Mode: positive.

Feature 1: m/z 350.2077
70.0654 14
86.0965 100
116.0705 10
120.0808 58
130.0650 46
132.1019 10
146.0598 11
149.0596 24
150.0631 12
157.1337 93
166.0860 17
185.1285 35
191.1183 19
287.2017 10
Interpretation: Ion C18H28N3O4+, likely [M+H]+ of C18H27N3O4; structure open. Eluted at 2.5 min.
Assigned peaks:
  70.0654 C4H8N+
  86.0965 C5H12N+
  116.0705 C5H10NO2+
  120.0808 C8H10N+
  130.0650 C9H8N+
  132.1019 C6H14NO2+
  146.0598 C9H8NO+
  149.0596 C9H9O2+
  157.1337 C8H17N2O+
  166.0860 C9H12NO2+
  185.1285 C9H17N2O2+
  191.1183 C11H15N2O+

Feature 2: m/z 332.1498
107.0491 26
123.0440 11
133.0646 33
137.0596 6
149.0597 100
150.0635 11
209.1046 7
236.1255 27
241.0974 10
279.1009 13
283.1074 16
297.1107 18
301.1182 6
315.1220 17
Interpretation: Ion C18H22NO5+, likely [M+NH4]+ of C18H18O5; structure open. Likely class: Furanoid lignans. Eluted at 3.0 min.
Assigned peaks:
  107.0491 C7H7O+
  123.0440 C7H7O2+
  133.0646 C9H9O+
  137.0596 C8H9O2+
  149.0597 C9H9O2+
  279.1009 C18H15O3+
  297.1107 C18H17O4+
  315.1220 C18H19O5+

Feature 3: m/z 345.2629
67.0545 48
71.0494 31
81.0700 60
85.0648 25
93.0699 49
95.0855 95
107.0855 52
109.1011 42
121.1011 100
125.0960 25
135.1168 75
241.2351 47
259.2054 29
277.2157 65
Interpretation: Ion C19H37O5+, likely [M+H]+ of C19H36O5; structure open. Likely class: Fatty Acyls. Eluted at 4.3 min.
Assigned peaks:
  67.0545 C5H7+
  71.0494 C4H7O+
  81.0700 C6H9+
  85.0648 C5H9O+
  93.0699 C7H9+
  95.0855 C7H11+
  107.0855 C8H11+
  109.1011 C8H13+
  121.1011 C9H13+
  125.0960 C8H13O+
  135.1168 C10H15+
  259.2054 C18H27O+
  277.2157 C18H29O2+

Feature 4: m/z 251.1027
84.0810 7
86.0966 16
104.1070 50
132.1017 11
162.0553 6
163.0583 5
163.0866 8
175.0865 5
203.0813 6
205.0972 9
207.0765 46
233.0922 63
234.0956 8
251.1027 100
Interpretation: Ion C12H15N2O4+, likely [M+H]+ of C12H14N2O4; structure open. Eluted at 1.5 min.
Assigned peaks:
  84.0810 C5H10N+
  162.0553 C9H8NO2+
  163.0866 C9H11N2O+
  175.0865 C10H11N2O+
  203.0813 C11H11N2O2+
  205.0972 C11H13N2O2+
  207.0765 C10H11N2O3+
  233.0922 C12H13N2O3+
  251.1027 C12H15N2O4+ precursor

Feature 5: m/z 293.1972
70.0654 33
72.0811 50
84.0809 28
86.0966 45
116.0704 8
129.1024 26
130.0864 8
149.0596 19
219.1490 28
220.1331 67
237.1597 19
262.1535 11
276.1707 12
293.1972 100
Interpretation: C15H25N4O2+ fits the precursor and fragments; [M+H]+ of C15H24N4O2. Structure not assigned. Eluted at 1.7 min.
Assigned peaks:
  70.0654 C4H8N+
  72.0811 C4H10N+
  84.0809 C5H10N+
  86.0966 C5H12N+
  116.0704 C5H10NO2+
  129.1024 C6H13N2O+
  130.0864 C6H12NO2+
  149.0596 C9H9O2+
  219.1490 C13H19N2O+
  220.1331 C13H18NO2+
  237.1597 C13H21N2O2+
  262.1535 C14H20N3O2+
  276.1707 C15H22N3O2+
  293.1972 C15H25N4O2+ precursor

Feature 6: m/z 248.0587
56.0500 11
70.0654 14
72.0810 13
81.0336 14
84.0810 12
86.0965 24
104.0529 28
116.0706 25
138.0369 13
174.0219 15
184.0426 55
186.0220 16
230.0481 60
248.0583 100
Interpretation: Ion C9H14NO5S+, likely [M+H]+ of C9H13NO5S; structure open. Likely class: Carboxylic acids and derivatives. Eluted at 0.7 min.
Assigned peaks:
  56.0500 C3H6N+
  70.0654 C4H8N+
  72.0810 C4H10N+
  81.0336 C5H5O+
  84.0810 C5H10N+
  86.0965 C5H12N+
  104.0529 C4H10NS+
  116.0706 C5H10NO2+
  138.0369 C7H8NS+
  174.0219 C6H8NO3S+
  184.0426 C8H10NO2S+
  186.0220 C7H8NO3S+
  230.0481 C9H12NO4S+
  248.0583 C9H14NO5S+ precursor

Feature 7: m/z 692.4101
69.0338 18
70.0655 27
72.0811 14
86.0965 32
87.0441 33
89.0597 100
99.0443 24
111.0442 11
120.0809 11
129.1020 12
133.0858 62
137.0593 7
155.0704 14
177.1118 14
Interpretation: The ion is C30H62NO16+. Eluted at 2.6 min.
Assigned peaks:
  69.0338 C4H5O+
  87.0441 C4H7O2+
  89.0597 C4H9O2+
  99.0443 C5H7O2+
  111.0442 C6H7O2+
  133.0858 C6H13O3+
  137.0593 C8H9O2+
  155.0704 C8H11O3+
  177.1118 C8H17O4+

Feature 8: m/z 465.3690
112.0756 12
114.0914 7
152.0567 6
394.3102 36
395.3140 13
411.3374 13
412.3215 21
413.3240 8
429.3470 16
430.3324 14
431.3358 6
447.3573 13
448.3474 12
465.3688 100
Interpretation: The ion is C27H49N2O4+. Likely class: Steroids and steroid derivatives. Eluted at 3.4 min.
Assigned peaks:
  112.0756 C6H10NO+
  114.0914 C6H12NO+
  394.3102 C27H40NO+
  411.3374 C27H43N2O+
  412.3215 C27H42NO2+
  429.3470 C27H45N2O2+
  430.3324 C27H44NO3+
  447.3573 C27H47N2O3+
  465.3688 C27H49N2O4+ precursor

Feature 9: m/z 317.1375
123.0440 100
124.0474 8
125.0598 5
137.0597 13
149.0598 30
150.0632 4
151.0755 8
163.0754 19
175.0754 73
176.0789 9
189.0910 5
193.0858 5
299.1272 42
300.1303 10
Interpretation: The ion is C18H21O5+. Eluted at 2.0 min.
Assigned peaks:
  123.0440 C7H7O2+
  125.0598 C7H9O2+
  137.0597 C8H9O2+
  149.0598 C9H9O2+
  151.0755 C9H11O2+
  163.0754 C10H11O2+
  175.0754 C11H11O2+
  189.0910 C12H13O2+
  193.0858 C11H13O3+
  299.1272 C18H19O4+

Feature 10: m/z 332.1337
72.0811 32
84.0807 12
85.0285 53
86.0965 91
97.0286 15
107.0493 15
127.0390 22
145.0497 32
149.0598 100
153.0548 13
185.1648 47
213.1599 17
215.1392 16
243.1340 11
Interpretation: The ion is C14H22NO8+. Eluted at 0.7 min.
Assigned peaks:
  85.0285 C4H5O2+
  97.0286 C5H5O2+
  107.0493 C7H7O+
  127.0390 C6H7O3+
  145.0497 C6H9O4+
  149.0598 C9H9O2+
  153.0548 C8H9O3+

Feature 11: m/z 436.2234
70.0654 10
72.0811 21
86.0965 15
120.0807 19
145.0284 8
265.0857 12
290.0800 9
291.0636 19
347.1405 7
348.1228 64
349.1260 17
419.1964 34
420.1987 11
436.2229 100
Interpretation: Ion C25H30N3O4+, likely [M+H]+ of C25H29N3O4; structure open. Eluted at 2.5 min.
Assigned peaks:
  70.0654 C4H8N+
  72.0811 C4H10N+
  86.0965 C5H12N+
  120.0807 C8H10N+
  145.0284 C9H5O2+
  265.0857 C17H13O3+
  290.0800 C18H12NO3+
  347.1405 C21H19N2O3+
  348.1228 C21H18NO4+
  419.1964 C25H27N2O4+
  436.2229 C25H30N3O4+ precursor
Possible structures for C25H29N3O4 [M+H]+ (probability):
  Cadabicine, O=C1C=Cc2ccc(O)c(c2)Oc2ccc(cc2)C=CC(=O)NCCCNCCCCN1 0.22
  O=C1C=Cc2ccc(cc2)Oc2cc(ccc2O)C=CC(=O)NCCCNCCCCN1 (in silico) 0.06
  something else 0.72

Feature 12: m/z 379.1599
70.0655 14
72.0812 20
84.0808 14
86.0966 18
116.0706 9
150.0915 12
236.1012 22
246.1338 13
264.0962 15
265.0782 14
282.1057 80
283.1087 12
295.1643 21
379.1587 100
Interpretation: Ion C15H24N4NaO6+, likely [M+Na]+ of C15H24N4O6; structure open. Eluted at 0.6 min.
Assigned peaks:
  70.0655 C4H8N+
  72.0812 C4H10N+
  84.0808 C5H10N+
  86.0966 C5H12N+
  116.0706 C5H10NO2+
  150.0915 C9H12NO+
  246.1338 C11H20NO5+
  265.0782 C10H14N2NaO5+
  282.1057 C10H17N3NaO5+
  379.1587 C15H24N4NaO6+ precursor

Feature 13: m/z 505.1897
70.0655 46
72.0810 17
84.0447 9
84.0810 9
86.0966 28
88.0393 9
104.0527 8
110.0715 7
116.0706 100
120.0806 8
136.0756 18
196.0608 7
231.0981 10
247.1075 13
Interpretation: The ion is C23H29N4O9+. Likely class: Polypeptides. Eluted at 1.9 min.
Assigned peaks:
  70.0655 C4H8N+
  72.0810 C4H10N+
  84.0447 C4H6NO+
  84.0810 C5H10N+
  86.0966 C5H12N+
  88.0393 C3H6NO2+
  110.0715 C5H8N3+
  116.0706 C5H10NO2+
  120.0806 C8H10N+
  136.0756 C8H10NO+
  196.0608 C9H10NO4+
  231.0981 C9H15N2O5+
  247.1075 C13H15N2O3+

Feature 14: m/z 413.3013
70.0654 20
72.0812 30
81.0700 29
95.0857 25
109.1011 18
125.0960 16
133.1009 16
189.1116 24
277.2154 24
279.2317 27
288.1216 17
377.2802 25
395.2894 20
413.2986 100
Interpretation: C22H41N2O5+ fits the precursor and fragments; [M+H]+ of C22H40N2O5. Structure not assigned. Eluted at 3.4 min.
Assigned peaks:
  70.0654 C4H8N+
  72.0812 C4H10N+
  81.0700 C6H9+
  95.0857 C7H11+
  109.1011 C8H13+
  125.0960 C8H13O+
  133.1009 C10H13+
  189.1116 C9H17O4+
  277.2154 C18H29O2+
  279.2317 C18H31O2+
  377.2802 C22H37N2O3+
  395.2894 C22H39N2O4+
  413.2986 C22H41N2O5+ precursor

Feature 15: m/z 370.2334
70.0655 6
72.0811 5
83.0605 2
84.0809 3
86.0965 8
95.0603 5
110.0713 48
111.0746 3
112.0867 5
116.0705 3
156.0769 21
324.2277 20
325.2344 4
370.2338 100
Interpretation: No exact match. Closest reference: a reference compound, CCCCCCCCCCCC(=O)NC(Cc1c[nH]cn1)C(=O)O ([M+H]+ 338.2438), shifted by +31.9898 (+O2). (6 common, 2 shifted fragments) Ion C18H32N3O5+, neutral C18H31N3O5. Treat the relationship as a lead only. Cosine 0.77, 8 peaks. Eluted at 2.1 min.
Assigned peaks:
  83.0605 C4H7N2+
  95.0603 C5H7N2+
  110.0713 C5H8N3+
  112.0867 C5H10N3+
  156.0769 C6H10N3O2+
  324.2277 C17H30N3O3+
  370.2338 C18H32N3O5+ precursor

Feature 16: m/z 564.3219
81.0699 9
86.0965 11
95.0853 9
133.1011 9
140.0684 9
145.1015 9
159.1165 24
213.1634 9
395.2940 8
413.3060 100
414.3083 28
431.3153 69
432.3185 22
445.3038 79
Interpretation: The ion is C27H50NO9S+. Likely class: Steroids and steroid derivatives. Eluted at 4.0 min.
Assigned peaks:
  81.0699 C6H9+
  95.0853 C7H11+
  133.1011 C10H13+
  145.1015 C11H13+
  159.1165 C12H15+
  213.1634 C16H21+
  413.3060 C24H45O3S+

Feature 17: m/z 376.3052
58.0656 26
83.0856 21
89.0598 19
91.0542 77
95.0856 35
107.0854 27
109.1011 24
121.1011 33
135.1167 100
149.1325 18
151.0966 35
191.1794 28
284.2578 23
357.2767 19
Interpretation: The ion is C20H42NO5+. Eluted at 4.9 min.
Assigned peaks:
  83.0856 C6H11+
  91.0542 C7H7+
  95.0856 C7H11+
  107.0854 C8H11+
  109.1011 C8H13+
  121.1011 C9H13+
  135.1167 C10H15+
  149.1325 C11H17+
  151.0966 C6H15O4+
  191.1794 C14H23+
  284.2578 C17H34NO2+

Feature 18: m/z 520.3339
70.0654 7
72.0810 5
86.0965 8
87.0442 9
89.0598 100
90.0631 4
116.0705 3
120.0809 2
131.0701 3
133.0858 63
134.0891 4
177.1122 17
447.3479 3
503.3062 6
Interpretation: The ion is C22H50NO12+. Likely class: Organooxygen compounds. Eluted at 2.3 min.
Assigned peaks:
  87.0442 C4H7O2+
  89.0598 C4H9O2+
  133.0858 C6H13O3+
  177.1122 C8H17O4+
  503.3062 C22H47O12+

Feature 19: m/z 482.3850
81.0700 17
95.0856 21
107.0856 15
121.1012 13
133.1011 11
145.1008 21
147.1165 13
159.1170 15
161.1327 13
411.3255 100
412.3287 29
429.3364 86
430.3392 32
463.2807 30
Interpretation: Ion C28H52NO5+, likely [M+NH4]+ of C28H48O5; structure open. Likely class: Steroids and steroid derivatives. Eluted at 5.1 min.
Assigned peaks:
  81.0700 C6H9+
  95.0856 C7H11+
  107.0856 C8H11+
  121.1012 C9H13+
  133.1011 C10H13+
  145.1008 C11H13+
  147.1165 C11H15+
  159.1170 C12H15+
  161.1327 C12H17+
  411.3255 C28H43O2+
  429.3364 C28H45O3+
Possible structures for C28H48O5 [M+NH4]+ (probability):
  CC(CCC(C)C1CCC2C3C(O)CC4CC(O)CCC4(C)C3CC(O)C12C)C(C)C(=O)O 0.05
  CCC1C(O)C2C3CCC(C(C)CC(C)C(=O)O)C3(C)C(O)CC2C2(C)CCC(O)CC12C 0.04
  CCC1C2CC(O)CCC2(C)C2CC(O)C3(C)C(C(C)CC(C)C(=O)O)CCC3C2C1(C)O 0.03
  something else 0.88

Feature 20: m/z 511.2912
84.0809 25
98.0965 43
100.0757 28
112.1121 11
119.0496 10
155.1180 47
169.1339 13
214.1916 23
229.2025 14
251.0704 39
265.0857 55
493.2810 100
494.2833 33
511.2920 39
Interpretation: Ion C28H39N4O5+, likely [M+H]+ of C28H38N4O5; structure open. Eluted at 0.5 min.
Assigned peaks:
  84.0809 C5H10N+
  98.0965 C6H12N+
  100.0757 C5H10NO+
  112.1121 C7H14N+
  119.0496 C8H7O+
  155.1180 C8H15N2O+
  169.1339 C9H17N2O+
  214.1916 C11H24N3O+
  229.2025 C11H25N4O+
  251.0704 C16H11O3+
  265.0857 C17H13O3+
  493.2810 C28H37N4O4+
  511.2920 C28H39N4O5+ precursor

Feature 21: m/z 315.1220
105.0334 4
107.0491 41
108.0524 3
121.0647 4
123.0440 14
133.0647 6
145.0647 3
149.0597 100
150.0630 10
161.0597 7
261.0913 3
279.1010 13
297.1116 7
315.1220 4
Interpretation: The ion is C18H19O5+. Likely class: Furanoid lignans. Eluted at 3.0 min.
Assigned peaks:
  107.0491 C7H7O+
  123.0440 C7H7O2+
  133.0647 C9H9O+
  149.0597 C9H9O2+
  161.0597 C10H9O2+
  279.1010 C18H15O3+
  297.1116 C18H17O4+
  315.1220 C18H19O5+ precursor

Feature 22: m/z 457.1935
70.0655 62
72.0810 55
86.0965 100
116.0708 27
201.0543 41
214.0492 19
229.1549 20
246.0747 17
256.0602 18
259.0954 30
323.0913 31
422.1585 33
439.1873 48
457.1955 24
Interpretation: The ion is C22H30N2NaO7+. Another ion of the same compound would help confirm this. Eluted at 2.4 min.
Assigned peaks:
  70.0655 C4H8N+
  72.0810 C4H10N+
  86.0965 C5H12N+
  116.0708 C5H10NO2+
  201.0543 C12H9O3+
  214.0492 C12H8NO3+
  256.0602 C14H10NO4+
  439.1873 C22H28N2NaO6+
  457.1955 C22H30N2NaO7+ precursor

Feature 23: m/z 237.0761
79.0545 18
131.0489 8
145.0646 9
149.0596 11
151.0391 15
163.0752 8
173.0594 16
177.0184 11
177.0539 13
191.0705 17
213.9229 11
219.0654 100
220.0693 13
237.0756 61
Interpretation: Ion C12H13O5+, likely [M+H]+ of C12H12O5; structure open. Eluted at 1.8 min.
Assigned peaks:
  79.0545 C6H7+
  131.0489 C9H7O+
  145.0646 C10H9O+
  149.0596 C9H9O2+
  151.0391 C8H7O3+
  163.0752 C10H11O2+
  173.0594 C11H9O2+
  177.0184 C9H5O4+
  177.0539 C10H9O3+
  191.0705 C11H11O3+
  219.0654 C12H11O4+
  237.0756 C12H13O5+ precursor

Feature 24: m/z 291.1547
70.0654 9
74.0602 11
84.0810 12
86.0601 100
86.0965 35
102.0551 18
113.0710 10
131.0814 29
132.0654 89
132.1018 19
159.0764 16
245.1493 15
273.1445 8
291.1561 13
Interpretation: Ion C12H23N2O6+, likely [M+H]+ of C12H22N2O6; structure open. Likely class: Carboxylic acids and derivatives. Eluted at 0.7 min.
Assigned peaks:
  70.0654 C4H8N+
  74.0602 C3H8NO+
  84.0810 C5H10N+
  86.0601 C4H8NO+
  86.0965 C5H12N+
  102.0551 C4H8NO2+
  113.0710 C5H9N2O+
  131.0814 C5H11N2O2+
  132.0654 C5H10NO3+
  132.1018 C6H14NO2+
  159.0764 C6H11N2O3+
  245.1493 C11H21N2O4+
  273.1445 C12H21N2O5+
  291.1561 C12H23N2O6+ precursor

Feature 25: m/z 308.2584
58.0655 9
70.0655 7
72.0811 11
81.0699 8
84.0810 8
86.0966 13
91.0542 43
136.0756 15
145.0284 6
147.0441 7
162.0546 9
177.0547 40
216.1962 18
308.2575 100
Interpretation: The ion is C19H34NO2+. Eluted at 2.3 min.
Assigned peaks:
  58.0655 C3H8N+
  70.0655 C4H8N+
  72.0811 C4H10N+
  81.0699 C6H9+
  84.0810 C5H10N+
  86.0966 C5H12N+
  91.0542 C7H7+
  136.0756 C8H10NO+
  216.1962 C12H26NO2+
  308.2575 C19H34NO2+ precursor
Possible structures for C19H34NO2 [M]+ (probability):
  C[N+](C)(CCCCCCCCC(O)CO)Cc1ccccc1 (in silico) 0.15
  C[N+](C)(Cc1ccccc1)CC(O)CCCCCCCCO (in silico) 0.03
  something else 0.82

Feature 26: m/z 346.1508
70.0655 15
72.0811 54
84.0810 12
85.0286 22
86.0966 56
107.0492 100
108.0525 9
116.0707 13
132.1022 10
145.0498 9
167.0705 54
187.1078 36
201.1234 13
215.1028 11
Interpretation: The ion is C15H24NO8+. Eluted at 1.9 min.
Assigned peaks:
  85.0286 C4H5O2+
  107.0492 C7H7O+
  145.0498 C6H9O4+
  167.0705 C9H11O3+

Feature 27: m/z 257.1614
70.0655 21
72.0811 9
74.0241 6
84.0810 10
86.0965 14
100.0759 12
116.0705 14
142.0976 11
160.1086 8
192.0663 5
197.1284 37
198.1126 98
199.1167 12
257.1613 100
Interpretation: Ion C11H21N4O3+, likely [M+H]+ of C11H20N4O3; structure open. Likely class: Carboxylic acids and derivatives. Eluted at 0.6 min.
Assigned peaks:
  70.0655 C4H8N+
  72.0811 C4H10N+
  74.0241 C2H4NO2+
  84.0810 C5H10N+
  86.0965 C5H12N+
  100.0759 C5H10NO+
  116.0705 C5H10NO2+
  142.0976 C6H12N3O+
  160.1086 C6H14N3O2+
  197.1284 C10H17N2O2+
  198.1126 C10H16NO3+
  257.1613 C11H21N4O3+ precursor
Possible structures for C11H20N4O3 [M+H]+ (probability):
  N=C(N)NCCCCC(=O)N1CCCC1C(=O)O (in silico) 0.20
  something else 0.80

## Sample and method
Sample origin: Mus musculus
Mass spectrometer: Q Exactive
Study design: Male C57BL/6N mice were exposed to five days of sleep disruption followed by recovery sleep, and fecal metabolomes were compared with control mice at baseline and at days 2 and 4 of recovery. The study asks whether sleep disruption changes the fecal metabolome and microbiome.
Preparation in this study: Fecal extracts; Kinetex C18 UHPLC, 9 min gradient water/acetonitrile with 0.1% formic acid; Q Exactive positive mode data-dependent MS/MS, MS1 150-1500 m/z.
Material: feces
Method: C18 UHPLC, Q Exactive, positive mode
Strain: C57BL/6N
Data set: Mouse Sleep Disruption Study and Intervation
